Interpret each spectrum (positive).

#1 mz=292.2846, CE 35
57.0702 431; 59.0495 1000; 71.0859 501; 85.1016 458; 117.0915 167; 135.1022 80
Main product ions: 85.1016 C6H13+, 71.0859 C5H11+, 59.0495 C3H7O+, 57.0702 C4H9+. C16H38NO3+; most likely C16H34O3 as [M+NH4]+. No structure assigned. Eluted at 9.5 min.

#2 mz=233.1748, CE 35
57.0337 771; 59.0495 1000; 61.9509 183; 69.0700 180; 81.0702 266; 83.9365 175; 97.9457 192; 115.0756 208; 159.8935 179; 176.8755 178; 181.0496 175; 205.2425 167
The ion is C12H25O4+. Eluted at 9.5 min.
Candidates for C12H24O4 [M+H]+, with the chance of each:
  0.14 3-[3-(3-prop-2-enoxypropoxy)propoxy]propan-1-ol, C=CCOCCCOCCCOCCCO
  0.05 C=CCOCC(C)OCC(C)OCC(C)O
  0.04 CC=COC(C)COCC(C)OCC(C)O (in silico)
  0.03 CCC(O)C1(C)OC(C)(C)OC1C(C)CO (in silico)
  0.74 something else

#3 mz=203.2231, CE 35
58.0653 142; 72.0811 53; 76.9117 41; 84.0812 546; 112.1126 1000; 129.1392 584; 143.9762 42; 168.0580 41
Peaks explained: 129.1392 C7H17N2+, 84.0812 C5H10N+, 72.0811 C4H10N+, 58.0653 C3H8N+. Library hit: Spermine; C10H26N4; [M+H]+; C(N)CCNCCCCNCCCN. Compound class: Organic nitrogen compounds > Organonitrogen compounds. Eluted at 9.5 min.

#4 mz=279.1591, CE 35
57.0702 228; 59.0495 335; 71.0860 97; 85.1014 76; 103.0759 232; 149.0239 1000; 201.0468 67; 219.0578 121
Fragment formulas: 149.0239 C8H5O3+, 103.0759 C5H11O2+, 85.1014 C6H13+, 71.0860 C5H11+, 59.0495 C3H7O+, 57.0702 C4H9+. The ion is C16H23O4+. Class: Benzene and substituted derivatives. Eluted at 9.5 min.
Candidates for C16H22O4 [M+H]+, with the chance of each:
  0.15 Octyl hydrogen phthalate, CCCCCCCCOC(=O)c1ccccc1C(=O)O
  0.06 Diisobutyl phthalate, CC(C)COC(=O)c1ccccc1C(=O)OCC(C)C
  0.05 Dibutyl phthalate, CCCCOC(=O)c1ccccc1C(=O)OCCCC
  0.74 something else

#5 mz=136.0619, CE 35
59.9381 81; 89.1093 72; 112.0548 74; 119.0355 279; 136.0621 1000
The ion is C5H6N5+. Eluted at 9.5 min.

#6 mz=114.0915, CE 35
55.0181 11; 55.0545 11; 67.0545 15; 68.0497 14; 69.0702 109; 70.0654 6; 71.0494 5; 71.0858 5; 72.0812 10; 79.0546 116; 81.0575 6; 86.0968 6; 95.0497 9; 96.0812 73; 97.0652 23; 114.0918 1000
The ion is C6H12NO+. Eluted at 9.5 min.

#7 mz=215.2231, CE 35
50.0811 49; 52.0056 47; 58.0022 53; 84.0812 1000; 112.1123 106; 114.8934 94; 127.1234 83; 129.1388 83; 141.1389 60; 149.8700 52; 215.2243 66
C11H27N4+; most likely C11H26N4 as [M+H]+. No structure assigned. Class: Organonitrogen compounds. Eluted at 9.6 min.
Candidates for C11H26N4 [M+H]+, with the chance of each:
  0.23 C=NCCCNCCCCNCCCN
  0.06 1,4,8,12-tetrazacyclopentadecane, C1CNCCCNCCNCCCNC1
  0.04 1,4,7,11-tetrazacyclopentadecane, C1CCNCCNCCNCCCNC1
  0.67 something else

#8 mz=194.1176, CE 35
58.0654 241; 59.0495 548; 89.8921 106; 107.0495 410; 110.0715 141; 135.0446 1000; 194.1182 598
The ion is C11H16NO2+. Eluted at 9.6 min.
Candidates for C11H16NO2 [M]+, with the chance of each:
  0.33 (4-carboxyphenyl)methyl-trimethylazanium, C[N+](C)(C)Cc1ccc(C(=O)O)cc1
  0.67 something else

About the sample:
Organism or sample type: Vibrio cholerae
Instrument: Thermo Fusion Orbitrap
Strain: N16961 background
Method: hilic pos
Material: bacterial cells
Genotype: wild type
Run details: sample source: Bacterial origin
Dataset: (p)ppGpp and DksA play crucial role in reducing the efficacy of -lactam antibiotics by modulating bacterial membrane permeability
